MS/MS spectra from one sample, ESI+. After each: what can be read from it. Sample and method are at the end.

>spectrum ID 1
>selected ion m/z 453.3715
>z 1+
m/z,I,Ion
93.0696,9.66,C7H9+
95.0862,14.01,C7H11+
109.1004,22.05,C8H13+
119.0838,9.45,
123.1137,17.79,
137.1313,49.10,C10H17+
175.1464,10.05,C13H19+
179.1776,28.76,C13H23+
191.1814,14.42,
201.1619,19.34,C15H21+
203.1785,40.70,C15H23+
213.1628,14.48,C16H21+
215.1811,12.66,
269.2227,11.11,
273.1855,19.70,C18H25O2+
393.3499,74.46,C29H45+
394.3557,22.81,
453.3749,100.00,precursor
Composition C31H49O2+; not identified further. Estimated probability 0.95. Eluted at 9.4 min.

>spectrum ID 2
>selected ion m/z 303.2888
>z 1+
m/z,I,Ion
89.0233,3.25,
89.0599,36.69,
94.0441,3.38,
107.0704,100.00,C4H11O3+
107.1037,4.08,
108.0718,6.87,
125.0851,4.64,
137.1309,3.28,
141.1626,4.64,C10H21+
145.0876,5.54,
197.2200,4.48,
219.2098,4.61,C16H27+
220.2148,3.02,
241.2542,4.11,
301.1560,4.97,
303.2904,30.47,precursor
Ion C18H39O3+, likely [M+H]+ of C18H38O3; structure open. Estimated probability 0.95. Eluted at 7.7 min.
Structure candidates for C18H38O3 [M+H]+, most likely first: 2-(2-tetradecoxyethoxy)ethanol, CCCCCCCCCCCCCCOCCOCCO: 52% | other: 48%

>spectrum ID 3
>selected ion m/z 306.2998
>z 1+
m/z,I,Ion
89.0596,17.53,
107.0697,70.95,C4H11O3+
107.0940,3.16,
125.0816,3.95,
289.2731,100.00,C17H37O3+
290.2776,9.38,
Ion C17H40NO3+, likely [M+NH4]+ of C17H36O3; structure open. Estimated probability 0.95. Eluted at 7.3 min.
Structure candidates for C17H36O3 [M+NH4]+, most likely first: 2-(2-tridecoxyethoxy)ethanol, CCCCCCCCCCCCCOCCOCCO: 28% | 2-[2-(11-methyldodecoxy)ethoxy]ethanol, CC(C)CCCCCCCCCCOCCOCCO: 5% | CCC(C)CCCCCCCCCOCCOCCO (in silico): 3% | other: 64%

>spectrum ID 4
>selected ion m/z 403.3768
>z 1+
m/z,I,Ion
89.0592,36.91,
107.0707,11.07,C4H11O3+
133.0847,19.98,
151.0959,100.00,C6H15O4+
152.1002,15.92,
169.1943,4.38,C12H25+
297.3083,3.31,
341.3362,6.32,
401.2180,4.15,
403.3759,43.68,precursor
Ion C24H51O4+, likely [M+H]+ of C24H50O4; structure open. Estimated probability 0.97. Eluted at 9.0 min.
Structure candidates for C24H50O4 [M+H]+, most likely first: 2-[2-(2-octadecoxyethoxy)ethoxy]ethanol, CCCCCCCCCCCCCCCCCCOCCOCCOCCO: 53% | other: 47%

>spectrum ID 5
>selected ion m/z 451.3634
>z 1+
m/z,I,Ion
89.0603,25.68,
113.1324,4.87,C8H17+
133.0855,40.36,
137.1298,5.04,
157.0860,3.73,C8H13O3+
177.1106,22.30,
195.1180,3.89,
213.2238,9.86,
221.1347,3.87,
239.1446,4.01,
257.2454,12.76,C16H33O2+
283.1756,40.36,C12H27O7+
295.2004,3.80,
301.2711,9.84,C18H37O3+
331.1524,5.80,
333.2017,3.61,
449.2800,7.53,
451.3635,100.00,precursor
Ion C24H51O7+, likely [M+H]+ of C24H50O7; structure open. Estimated probability 0.94. Eluted at 6.3 min.
Structure candidates for C24H50O7 [M+H]+, most likely first: Hexaethylene glycol monododecyl ether, CCCCCCCCCCCCOCCOCCOCCOCCOCCOCCO: 46% | other: 54%

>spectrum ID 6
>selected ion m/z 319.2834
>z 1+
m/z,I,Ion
85.1007,5.90,C6H13+
89.0599,40.94,
90.0622,3.74,
107.0726,5.80,
113.1321,4.46,C8H17+
127.1457,3.96,
133.0848,27.76,
151.0954,100.00,C6H15O4+
152.0983,5.84,
169.1921,3.62,
257.2469,6.23,C16H33O2+
319.2846,26.37,precursor
Composition C18H39O4+; not identified further. Estimated probability 0.99. Eluted at 6.0 min.

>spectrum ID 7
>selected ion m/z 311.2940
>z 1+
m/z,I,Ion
97.0969,21.35,
105.0740,20.77,
115.0745,21.81,C6H11O2+
117.0904,23.87,C6H13O2+
125.0976,23.63,
135.1164,26.28,C10H15+
137.1290,28.93,
139.1073,22.84,
141.1658,20.66,
149.1314,58.20,C11H17+
163.1479,28.93,C12H19+
171.1384,28.80,C10H19O2+
181.1625,33.39,
191.1810,31.34,
205.1915,23.19,
223.2059,36.38,C15H27O+
275.2718,49.02,C20H35+
293.2847,100.00,C20H37O+
Composition C20H39O2+; not identified further. Estimated probability 1.00. Eluted at 7.3 min.

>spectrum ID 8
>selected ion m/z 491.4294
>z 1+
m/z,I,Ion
89.0595,16.93,
113.1305,1.75,
125.1312,1.35,
133.0856,31.03,
134.0885,1.49,
139.1418,1.40,
151.0948,3.68,C6H15O4+
177.1092,9.92,
195.1234,2.27,C8H19O5+
221.1352,1.47,
239.1474,29.39,C10H23O6+
240.1503,5.15,
253.2892,2.39,C18H37+
341.3427,6.47,
342.3430,2.37,
385.3687,2.84,
489.3441,2.00,
491.4296,100.00,precursor
Level 3: related to the [M+H]+ ion of Laureth-5, CCCCCCCCCCCCOCCOCCOCCOCCOCCO, with +C6H12 (+84.0939 Da). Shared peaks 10, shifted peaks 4. Ion C28H59O6+, neutral C28H58O6. Suggests C6H12 more (longer chain). Treat the relationship as a lead only. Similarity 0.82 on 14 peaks. Eluted at 8.9 min.

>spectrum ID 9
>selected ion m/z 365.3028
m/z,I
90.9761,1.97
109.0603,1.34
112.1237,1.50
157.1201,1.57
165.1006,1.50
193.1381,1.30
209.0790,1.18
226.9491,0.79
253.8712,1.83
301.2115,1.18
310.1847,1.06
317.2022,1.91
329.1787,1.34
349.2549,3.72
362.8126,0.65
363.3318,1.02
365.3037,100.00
Unassigned. Eluted at 9.2 min.

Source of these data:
Species named by the depositors: Homo sapiens
MS platform: maXis
Preparation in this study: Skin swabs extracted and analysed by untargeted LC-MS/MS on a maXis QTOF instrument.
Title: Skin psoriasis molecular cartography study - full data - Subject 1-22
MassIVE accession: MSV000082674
